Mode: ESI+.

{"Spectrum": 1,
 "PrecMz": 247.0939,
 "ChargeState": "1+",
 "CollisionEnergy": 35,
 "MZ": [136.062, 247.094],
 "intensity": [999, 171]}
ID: C10H11N6O2+; most likely C10H10N6O2 as [M+H]+. No structure assigned. Likely class: Imidazopyrimidines. Estimated probability 0.97. Elutes at 521 s.
Ranked candidates for C10H10N6O2 [M+H]+: Nc1ncnc2c1ncn2C1CCC(=O)NC1=O (in silico), p=0.08; O=C1CCC(C(=O)Nc2ncnc3nc[nH]c23)N1 (in silico), p=0.04; other, p=0.88
Fragment ions: 136.062 C5H6N5+; 247.094 C10H11N6O2+ (precursor)

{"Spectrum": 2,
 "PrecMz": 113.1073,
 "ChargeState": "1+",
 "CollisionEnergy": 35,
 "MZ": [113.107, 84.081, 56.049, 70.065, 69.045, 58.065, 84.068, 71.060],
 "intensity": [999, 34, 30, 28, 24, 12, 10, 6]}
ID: [M+H]+, C6H12N2, C1CN2CCN1CC2, 1,4-Diazabicyclo[2.2.2]octane [level 2]. Class: Organoheterocyclic compounds > Diazinanes. Elutes at 522 s.
Fragment ions: 56.049 C3H6N+; 58.065 C3H8N+; 70.065 C4H8N+; 84.081 C5H10N+; 113.107 C6H13N2+ (precursor)

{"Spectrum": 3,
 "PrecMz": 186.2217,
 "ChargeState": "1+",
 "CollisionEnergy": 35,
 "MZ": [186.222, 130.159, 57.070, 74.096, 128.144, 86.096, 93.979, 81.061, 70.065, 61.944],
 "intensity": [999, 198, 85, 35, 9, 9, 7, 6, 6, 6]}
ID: Ion formula C12H28N+; adduct and structure open. Likely class: Organonitrogen compounds. Estimated probability 1.00. Elutes at 523 s.
Fragment ions: 57.070 C4H9+; 74.096 C4H12N+; 86.096 C5H12N+; 128.144 C8H18N+; 130.159 C8H20N+; 186.222 C12H28N+ (precursor)

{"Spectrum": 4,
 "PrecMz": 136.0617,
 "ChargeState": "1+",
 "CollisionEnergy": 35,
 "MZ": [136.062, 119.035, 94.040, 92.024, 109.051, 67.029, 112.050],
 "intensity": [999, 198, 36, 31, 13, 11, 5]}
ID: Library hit: Adenine; C5H5N5; [M+H]+; Nc1ncnc2[nH]cnc12. Elutes at 526 s.
Fragment ions: 67.029 C3H3N2+; 92.024 C4H2N3+; 94.040 C4H4N3+; 109.051 C4H5N4+; 119.035 C5H3N4+; 136.062 C5H6N5+ (precursor)

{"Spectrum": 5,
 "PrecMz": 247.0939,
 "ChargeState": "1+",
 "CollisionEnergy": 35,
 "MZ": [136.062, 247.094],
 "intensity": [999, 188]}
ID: Ion formula C10H11N6O2+; adduct and structure open. Estimated probability 0.95. Elutes at 526 s.
Ranked candidates for C10H10N6O2 [M+H]+: Nc1ncnc2c1ncn2C1CCC(=O)NC1=O (in silico), p=0.09; O=C1CCC(C(=O)Nc2ncnc3nc[nH]c23)N1 (in silico), p=0.06; other, p=0.85
Fragment ions: 136.062 C5H6N5+; 247.094 C10H11N6O2+ (precursor)

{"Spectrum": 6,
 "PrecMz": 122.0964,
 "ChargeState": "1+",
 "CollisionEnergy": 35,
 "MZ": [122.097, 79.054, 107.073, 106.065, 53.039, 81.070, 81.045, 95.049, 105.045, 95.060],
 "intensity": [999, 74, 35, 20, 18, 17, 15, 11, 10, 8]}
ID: C8H12N+; most likely C8H11N as [M+H]+. No structure assigned. Likely class: Pyridines and derivatives. Estimated probability 0.97. Elutes at 526 s.
Ranked candidates for C8H11N [M+H]+: 2,4,6-Trimethylpyridine, Cc1cc(C)nc(C)c1, p=0.41; 2,3,6-trimethylpyridine, Cc1ccc(C)c(C)n1, p=0.06; other, p=0.53
Fragment ions: 53.039 C4H5+; 79.054 C6H7+; 81.070 C6H9+; 106.065 C7H8N+; 107.073 C7H9N+•; 122.097 C8H12N+ (precursor)

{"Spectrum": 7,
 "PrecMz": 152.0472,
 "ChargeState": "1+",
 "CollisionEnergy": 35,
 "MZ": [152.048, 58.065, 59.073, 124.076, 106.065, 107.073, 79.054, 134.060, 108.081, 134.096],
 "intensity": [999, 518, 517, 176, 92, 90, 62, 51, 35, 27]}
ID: Ion formula C6H11KNO+; adduct and structure open. This ion alone may not settle the call. Estimated probability 0.98. Elutes at 526 s.
Fragment ions: 58.065 C3H8N+; 79.054 C6H7+; 152.048 C6H11KNO+ (precursor)

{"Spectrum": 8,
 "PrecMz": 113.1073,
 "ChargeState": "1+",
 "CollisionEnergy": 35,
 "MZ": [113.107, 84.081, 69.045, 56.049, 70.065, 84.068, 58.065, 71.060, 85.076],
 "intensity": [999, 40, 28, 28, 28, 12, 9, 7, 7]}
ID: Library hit: 1,4-Diazabicyclo[2.2.2]octane; C6H12N2; [M+H]+; C1CN2CCN1CC2. Regioisomers cannot be ruled out by MS2. Elutes at 527 s.
Fragment ions: 56.049 C3H6N+; 58.065 C3H8N+; 70.065 C4H8N+; 84.081 C5H10N+; 113.107 C6H13N2+ (precursor)

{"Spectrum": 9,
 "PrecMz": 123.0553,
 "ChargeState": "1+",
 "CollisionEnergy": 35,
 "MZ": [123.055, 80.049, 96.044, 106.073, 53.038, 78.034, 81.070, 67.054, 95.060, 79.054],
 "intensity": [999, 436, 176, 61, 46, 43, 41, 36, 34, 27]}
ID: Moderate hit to Nicotinamide, NC(=O)c1cccnc1; C6H6N2O as [M+H]+. The formula is firmer than the structure. The isomer Isonicotinamide (NC(=O)c1ccncc1) fits about as well. Class: Organoheterocyclic compounds / Pyridines and derivatives. Elutes at 527 s.
Fragment ions: 53.038 C4H5+; 78.034 C5H4N+; 80.049 C5H6N+; 96.044 C5H6NO+; 123.055 C6H7N2O+ (precursor)

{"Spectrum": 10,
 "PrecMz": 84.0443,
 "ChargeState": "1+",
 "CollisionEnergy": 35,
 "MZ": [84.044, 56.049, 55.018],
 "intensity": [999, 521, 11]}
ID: Ion formula C4H6NO+; adduct and structure open. May be an in-source fragment. Estimated probability 0.96. Elutes at 527 s.
Fragment ions: 56.049 C3H6N+; 84.044 C4H6NO+ (precursor)

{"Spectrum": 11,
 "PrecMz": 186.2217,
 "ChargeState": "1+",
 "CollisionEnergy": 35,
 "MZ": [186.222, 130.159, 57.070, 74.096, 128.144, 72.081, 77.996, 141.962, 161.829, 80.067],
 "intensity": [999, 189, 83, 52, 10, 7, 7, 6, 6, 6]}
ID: Ion formula C12H28N+; adduct and structure open. Estimated probability 1.00. Elutes at 528 s.
Fragment ions: 57.070 C4H9+; 74.096 C4H12N+; 128.144 C8H18N+; 130.159 C8H20N+; 186.222 C12H28N+ (precursor)

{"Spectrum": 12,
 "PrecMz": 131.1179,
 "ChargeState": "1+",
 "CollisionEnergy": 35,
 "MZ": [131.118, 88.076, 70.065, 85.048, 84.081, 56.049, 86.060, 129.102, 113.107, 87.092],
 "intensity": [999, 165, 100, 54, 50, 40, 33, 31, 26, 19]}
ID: Ion formula C6H15N2O+; adduct and structure open. Likely class: Diazinanes. May be an in-source fragment. Estimated probability 1.00. Elutes at 529 s.
Fragment ions: 56.049 C3H6N+; 70.065 C4H8N+; 84.081 C5H10N+; 86.060 C4H8NO+; 87.092 C4H11N2+; 88.076 C4H10NO+; 113.107 C6H13N2+; 131.118 C6H15N2O+ (precursor)

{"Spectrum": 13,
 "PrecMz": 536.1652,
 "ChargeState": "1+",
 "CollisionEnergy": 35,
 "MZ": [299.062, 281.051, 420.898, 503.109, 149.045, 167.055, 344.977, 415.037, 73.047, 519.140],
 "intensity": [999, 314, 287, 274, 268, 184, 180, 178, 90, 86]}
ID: No annotation. Elutes at 529 s.

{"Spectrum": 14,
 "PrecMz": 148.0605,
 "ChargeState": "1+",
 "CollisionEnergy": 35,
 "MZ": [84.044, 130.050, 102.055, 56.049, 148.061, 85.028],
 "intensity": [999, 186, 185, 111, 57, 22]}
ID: Ion formula C5H10NO4+; adduct and structure open. Likely class: Carboxylic acids and derivatives. Estimated probability 1.00. Elutes at 530 s.
Fragment ions: 56.049 C3H6N+; 84.044 C4H6NO+; 102.055 C4H8NO2+; 130.050 C5H8NO3+; 148.061 C5H10NO4+ (precursor)

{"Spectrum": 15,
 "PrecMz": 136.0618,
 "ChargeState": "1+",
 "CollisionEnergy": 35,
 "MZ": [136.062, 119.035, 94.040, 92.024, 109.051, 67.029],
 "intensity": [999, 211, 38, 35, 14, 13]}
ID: [M+H]+, C5H5N5, Nc1ncnc2[nH]cnc12, Adenine [level 2] Regioisomers cannot be ruled out by MS2. (Imidazopyrimidines). Elutes at 530 s.
Fragment ions: 67.029 C3H3N2+; 92.024 C4H2N3+; 94.040 C4H4N3+; 109.051 C4H5N4+; 119.035 C5H3N4+; 136.062 C5H6N5+ (precursor)

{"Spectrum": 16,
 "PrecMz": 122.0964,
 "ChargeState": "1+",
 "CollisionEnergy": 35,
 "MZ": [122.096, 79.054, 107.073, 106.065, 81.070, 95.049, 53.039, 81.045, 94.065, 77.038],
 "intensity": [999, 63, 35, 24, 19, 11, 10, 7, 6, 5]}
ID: Ion formula C8H12N+; adduct and structure open. Likely class: Pyridines and derivatives. Estimated probability 1.00. Elutes at 531 s.
Fragment ions: 53.039 C4H5+; 77.038 C6H5+; 79.054 C6H7+; 81.070 C6H9+; 94.065 C6H8N+; 106.065 C7H8N+; 107.073 C7H9N+•; 122.096 C8H12N+ (precursor)

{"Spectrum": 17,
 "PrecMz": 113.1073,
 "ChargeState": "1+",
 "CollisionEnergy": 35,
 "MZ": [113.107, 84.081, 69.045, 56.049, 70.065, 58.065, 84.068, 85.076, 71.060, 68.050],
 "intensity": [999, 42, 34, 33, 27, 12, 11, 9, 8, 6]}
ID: Formula C6H12N2, ion [M+H]+. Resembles 1,4-Diazabicyclo[2.2.2]octane (C1CN2CCN1CC2) but not peak for peak; possibly an isomer. Belongs to Organoheterocyclic compounds / Diazinanes. Elutes at 532 s.
Fragment ions: 56.049 C3H6N+; 58.065 C3H8N+; 70.065 C4H8N+; 84.081 C5H10N+; 113.107 C6H13N2+ (precursor)

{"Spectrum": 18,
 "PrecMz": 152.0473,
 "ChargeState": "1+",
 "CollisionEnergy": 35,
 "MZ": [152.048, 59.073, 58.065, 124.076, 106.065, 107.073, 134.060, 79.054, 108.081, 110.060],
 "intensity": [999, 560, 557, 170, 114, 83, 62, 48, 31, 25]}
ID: Ion formula C6H11KNO+; adduct and structure open. This ion alone may not settle the call. Estimated probability 0.98. Elutes at 532 s.
Fragment ions: 58.065 C3H8N+; 79.054 C6H7+; 152.048 C6H11KNO+ (precursor)

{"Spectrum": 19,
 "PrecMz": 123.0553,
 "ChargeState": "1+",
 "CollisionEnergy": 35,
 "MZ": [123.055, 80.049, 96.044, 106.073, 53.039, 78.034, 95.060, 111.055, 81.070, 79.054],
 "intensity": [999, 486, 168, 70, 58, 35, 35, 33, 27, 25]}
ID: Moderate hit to Nicotinamide, NC(=O)c1cccnc1; C6H6N2O as [M+H]+. The formula is firmer than the structure. Alternative with the same formula: Isonicotinamide (NC(=O)c1ccncc1). Class: Organoheterocyclic compounds > Pyridines and derivatives. Elutes at 532 s.
Fragment ions: 53.039 C4H5+; 78.034 C5H4N+; 80.049 C5H6N+; 96.044 C5H6NO+; 123.055 C6H7N2O+ (precursor)

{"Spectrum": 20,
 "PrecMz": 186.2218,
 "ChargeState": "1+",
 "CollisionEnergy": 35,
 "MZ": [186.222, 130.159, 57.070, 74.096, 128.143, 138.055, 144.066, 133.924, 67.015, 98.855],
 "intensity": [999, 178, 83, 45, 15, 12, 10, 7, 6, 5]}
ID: Ion formula C12H28N+; adduct and structure open. Likely class: Organonitrogen compounds. Estimated probability 1.00. Elutes at 532 s.
Fragment ions: 57.070 C4H9+; 74.096 C4H12N+; 128.143 C8H18N+; 130.159 C8H20N+; 186.222 C12H28N+ (precursor)

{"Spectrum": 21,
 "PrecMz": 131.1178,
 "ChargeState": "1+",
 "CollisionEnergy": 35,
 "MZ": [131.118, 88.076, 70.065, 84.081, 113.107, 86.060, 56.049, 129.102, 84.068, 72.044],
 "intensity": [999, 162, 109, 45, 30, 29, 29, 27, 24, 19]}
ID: [M+H]+ of C6H14N2O. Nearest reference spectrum 1-Piperazineethanol, C1CN(CCO)CCN1; the fit is partial, so an isomer is as likely. Elutes at 534 s.
Fragment ions: 56.049 C3H6N+; 70.065 C4H8N+; 84.081 C5H10N+; 88.076 C4H10NO+; 113.107 C6H13N2+; 131.118 C6H15N2O+ (precursor)

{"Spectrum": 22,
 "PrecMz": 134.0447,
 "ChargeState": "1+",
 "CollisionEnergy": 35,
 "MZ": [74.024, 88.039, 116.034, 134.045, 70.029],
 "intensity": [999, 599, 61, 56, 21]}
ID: Best structure, with high confidence: Aspartic acid, NC(CC(=O)O)C(=O)O (C4H7NO4, [M+H]+). Estimated probability 0.97. Elutes at 534 s.
Ranked candidates for C4H7NO4 [M+H]+: Aspartic acid, NC(CC(=O)O)C(=O)O, p=0.97; other, p=0.03
Fragment ions: 74.024 C2H4NO2+; 88.039 C3H6NO2+; 116.034 C4H6NO3+; 134.045 C4H8NO4+ (precursor)

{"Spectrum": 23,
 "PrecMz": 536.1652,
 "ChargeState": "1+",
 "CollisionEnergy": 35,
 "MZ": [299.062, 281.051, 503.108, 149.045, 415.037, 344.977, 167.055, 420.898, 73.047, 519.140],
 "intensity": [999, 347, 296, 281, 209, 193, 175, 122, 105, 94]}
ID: Unknown. Elutes at 534 s.

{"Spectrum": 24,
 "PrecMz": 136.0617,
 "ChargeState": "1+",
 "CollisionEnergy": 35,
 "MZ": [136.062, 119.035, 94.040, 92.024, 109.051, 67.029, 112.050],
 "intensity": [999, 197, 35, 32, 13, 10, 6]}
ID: [M+H]+, C5H5N5, Nc1ncnc2[nH]cnc12, Adenine [level 2]. Elutes at 535 s.
Fragment ions: 67.029 C3H3N2+; 92.024 C4H2N3+; 94.040 C4H4N3+; 109.051 C4H5N4+; 119.035 C5H3N4+; 136.062 C5H6N5+ (precursor)

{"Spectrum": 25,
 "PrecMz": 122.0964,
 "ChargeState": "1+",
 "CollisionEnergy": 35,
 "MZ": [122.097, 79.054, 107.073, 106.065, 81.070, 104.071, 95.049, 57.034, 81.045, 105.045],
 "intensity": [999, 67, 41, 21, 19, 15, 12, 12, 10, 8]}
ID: C8H12N+; most likely C8H11N as [M+H]+. No structure assigned. Estimated probability 0.98. Elutes at 536 s.
Ranked candidates for C8H11N [M+H]+: 2,4,6-Trimethylpyridine, Cc1cc(C)nc(C)c1, p=0.41; 2,3,6-trimethylpyridine, Cc1ccc(C)c(C)n1, p=0.06; other, p=0.53
Fragment ions: 79.054 C6H7+; 81.070 C6H9+; 106.065 C7H8N+; 107.073 C7H9N+•; 122.097 C8H12N+ (precursor)

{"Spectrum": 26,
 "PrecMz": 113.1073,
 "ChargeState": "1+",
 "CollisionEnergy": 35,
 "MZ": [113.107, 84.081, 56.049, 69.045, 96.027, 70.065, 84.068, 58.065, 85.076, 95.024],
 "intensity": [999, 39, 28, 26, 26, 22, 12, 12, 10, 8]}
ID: Ion formula C6H13N2+; adduct and structure open. Likely class: Diazinanes. Estimated probability 1.00. Elutes at 536 s.
Fragment ions: 56.049 C3H6N+; 58.065 C3H8N+; 69.045 C3H5N2+; 70.065 C4H8N+; 84.081 C5H10N+; 85.076 C4H9N2+; 113.107 C6H13N2+ (precursor)

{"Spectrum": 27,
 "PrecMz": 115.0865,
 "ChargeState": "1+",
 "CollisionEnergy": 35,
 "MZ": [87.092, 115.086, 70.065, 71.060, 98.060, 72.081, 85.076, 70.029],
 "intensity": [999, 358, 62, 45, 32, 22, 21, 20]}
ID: Ion formula C5H11N2O+; adduct and structure open. Estimated probability 1.00. Elutes at 536 s.
Fragment ions: 70.065 C4H8N+; 71.060 C3H7N2+; 87.092 C4H11N2+; 115.086 C5H11N2O+ (precursor)

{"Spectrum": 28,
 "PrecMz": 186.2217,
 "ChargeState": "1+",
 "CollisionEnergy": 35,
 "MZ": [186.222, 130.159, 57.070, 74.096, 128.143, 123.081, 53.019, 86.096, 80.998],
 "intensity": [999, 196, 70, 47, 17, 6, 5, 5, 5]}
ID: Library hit: Tributylamine; C12H27N; [M+H]+; CCCCN(CCCC)CCCC. Elutes at 537 s.
Fragment ions: 57.070 C4H9+ (*CCCC); 74.096 C4H12N+; 86.096 C5H12N+; 128.143 C8H18N+ (*N(CCCC)CCCC); 130.159 C8H20N+ (*N(CCCC)CCCC); 186.222 C12H28N+ (precursor)

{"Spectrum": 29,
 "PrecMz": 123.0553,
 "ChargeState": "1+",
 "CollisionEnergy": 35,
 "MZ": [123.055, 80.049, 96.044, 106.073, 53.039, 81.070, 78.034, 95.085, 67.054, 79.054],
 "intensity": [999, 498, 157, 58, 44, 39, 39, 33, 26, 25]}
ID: Level 3: C6H6N2O | [M+H]+ | Nicotinamide or isomer | NC(=O)c1cccnc1 The isomer Isonicotinamide (NC(=O)c1ccncc1) fits about as well. Elutes at 538 s.
Fragment ions: 53.039 C4H5+; 78.034 C5H4N+; 80.049 C5H6N+; 96.044 C5H6NO+; 123.055 C6H7N2O+ (precursor)

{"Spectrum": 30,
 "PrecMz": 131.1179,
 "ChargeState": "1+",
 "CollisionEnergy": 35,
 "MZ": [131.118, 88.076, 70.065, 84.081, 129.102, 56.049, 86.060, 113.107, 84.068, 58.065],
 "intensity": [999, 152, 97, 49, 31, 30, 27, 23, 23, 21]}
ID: C6H14N2O, [M+H]+: 1-Piperazineethanol or an isomer (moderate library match). OCCN1CCNCC1. Elutes at 538 s.
Fragment ions: 56.049 C3H6N+; 58.065 C3H8N+; 70.065 C4H8N+; 84.081 C5H10N+; 88.076 C4H10NO+; 113.107 C6H13N2+; 131.118 C6H15N2O+ (precursor)

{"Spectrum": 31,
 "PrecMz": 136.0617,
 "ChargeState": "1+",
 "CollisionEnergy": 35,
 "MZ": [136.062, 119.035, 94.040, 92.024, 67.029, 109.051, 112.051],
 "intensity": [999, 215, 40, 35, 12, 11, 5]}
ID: [M+H]+ of Adenine (C5H5N5); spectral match. Nc1ncnc2[nH]cnc12. Elutes at 539 s.
Fragment ions: 67.029 C3H3N2+; 92.024 C4H2N3+; 94.040 C4H4N3+; 109.051 C4H5N4+; 119.035 C5H3N4+; 136.062 C5H6N5+ (precursor)

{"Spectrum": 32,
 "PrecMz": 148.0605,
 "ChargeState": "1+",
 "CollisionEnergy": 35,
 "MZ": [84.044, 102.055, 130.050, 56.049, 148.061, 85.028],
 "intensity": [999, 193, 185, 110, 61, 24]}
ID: C5H9NO4, seen as [M+H]+. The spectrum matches glutamic acid, NC(CCC(=O)O)C(=O)O (MSI level 2). Regioisomers cannot be ruled out by MS2. (Carboxylic acids and derivatives). Elutes at 540 s.
Fragment ions: 56.049 C3H6N+; 84.044 C4H6NO+; 85.028 C4H5O2+; 102.055 C4H8NO2+; 130.050 C5H8NO3+; 148.061 C5H10NO4+ (precursor)

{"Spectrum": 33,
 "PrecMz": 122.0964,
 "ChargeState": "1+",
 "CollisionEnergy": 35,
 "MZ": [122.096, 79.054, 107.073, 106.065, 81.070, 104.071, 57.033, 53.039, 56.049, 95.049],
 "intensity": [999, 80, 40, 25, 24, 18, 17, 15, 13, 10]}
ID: C8H12N+; most likely C8H11N as [M+H]+. No structure assigned. Likely class: Pyridines and derivatives. Estimated probability 0.98. Elutes at 540 s.
Ranked candidates for C8H11N [M+H]+: 2,4,6-Trimethylpyridine, Cc1cc(C)nc(C)c1, p=0.41; 2,3,6-trimethylpyridine, Cc1ccc(C)c(C)n1, p=0.06; other, p=0.53
Fragment ions: 53.039 C4H5+; 56.049 C3H6N+; 79.054 C6H7+; 81.070 C6H9+; 106.065 C7H8N+; 107.073 C7H9N+•; 122.096 C8H12N+ (precursor)

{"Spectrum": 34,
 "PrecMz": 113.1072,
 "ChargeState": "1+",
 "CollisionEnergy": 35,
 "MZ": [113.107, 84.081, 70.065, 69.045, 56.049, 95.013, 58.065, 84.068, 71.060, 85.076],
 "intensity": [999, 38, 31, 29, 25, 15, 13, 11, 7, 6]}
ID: [M+H]+ of C6H12N2. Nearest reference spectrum 1,4-Diazabicyclo[2.2.2]octane, C1CN2CCN1CC2; the fit is partial, so an isomer is as likely. Elutes at 541 s.
Fragment ions: 56.049 C3H6N+; 58.065 C3H8N+; 70.065 C4H8N+; 84.081 C5H10N+; 113.107 C6H13N2+ (precursor)

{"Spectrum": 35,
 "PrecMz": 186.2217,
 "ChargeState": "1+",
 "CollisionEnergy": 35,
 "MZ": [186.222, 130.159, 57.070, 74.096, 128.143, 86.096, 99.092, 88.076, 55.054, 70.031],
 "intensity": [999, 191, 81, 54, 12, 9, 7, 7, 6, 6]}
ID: Ion formula C12H28N+; adduct and structure open. Estimated probability 1.00. Elutes at 542 s.
Fragment ions: 57.070 C4H9+; 74.096 C4H12N+; 86.096 C5H12N+; 128.143 C8H18N+; 130.159 C8H20N+; 186.222 C12H28N+ (precursor)

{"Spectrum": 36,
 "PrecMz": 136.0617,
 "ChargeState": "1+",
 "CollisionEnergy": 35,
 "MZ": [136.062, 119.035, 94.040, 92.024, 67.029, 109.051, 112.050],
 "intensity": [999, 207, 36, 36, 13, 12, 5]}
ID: Adenine, C5H5N5, [M+H]+, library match (level 2). SMILES Nc1ncnc2[nH]cnc12. Compound class: Organoheterocyclic compounds > Imidazopyrimidines. Elutes at 544 s.
Fragment ions: 67.029 C3H3N2+; 92.024 C4H2N3+; 94.040 C4H4N3+; 109.051 C4H5N4+; 119.035 C5H3N4+; 136.062 C5H6N5+ (precursor)

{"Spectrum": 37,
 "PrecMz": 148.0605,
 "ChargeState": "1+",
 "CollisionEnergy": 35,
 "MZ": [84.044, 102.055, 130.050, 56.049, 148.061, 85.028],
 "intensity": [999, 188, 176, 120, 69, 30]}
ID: glutamic acid, C5H9NO4, [M+H]+, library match (level 2). SMILES NC(CCC(=O)O)C(=O)O A positional isomer or stereoisomer could give the same spectrum. Elutes at 545 s.
Fragment ions: 56.049 C3H6N+; 84.044 C4H6NO+; 85.028 C4H5O2+; 102.055 C4H8NO2+; 130.050 C5H8NO3+; 148.061 C5H10NO4+ (precursor)

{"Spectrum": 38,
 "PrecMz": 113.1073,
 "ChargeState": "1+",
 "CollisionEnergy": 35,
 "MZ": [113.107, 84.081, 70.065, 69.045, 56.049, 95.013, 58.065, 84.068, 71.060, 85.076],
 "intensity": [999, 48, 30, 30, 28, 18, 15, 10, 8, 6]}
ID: C6H12N2, [M+H]+: 1,4-Diazabicyclo[2.2.2]octane or an isomer (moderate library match). C1CN2CCN1CC2. Compound class: Diazinanes. Elutes at 546 s.
Fragment ions: 56.049 C3H6N+; 58.065 C3H8N+; 70.065 C4H8N+; 84.081 C5H10N+; 113.107 C6H13N2+ (precursor)

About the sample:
Species: Homo sapiens
Acquired on: Thermo Orbitrap Fusion Lumos Tribrid
Study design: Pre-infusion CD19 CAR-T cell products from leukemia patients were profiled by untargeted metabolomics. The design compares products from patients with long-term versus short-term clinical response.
Run details: clinical group: leukemia; material: pre-infusion CD19 CAR-T cells; method: HILIC positive mode; outcome: Long term responders; sample source: CAR-T cells
Dataset: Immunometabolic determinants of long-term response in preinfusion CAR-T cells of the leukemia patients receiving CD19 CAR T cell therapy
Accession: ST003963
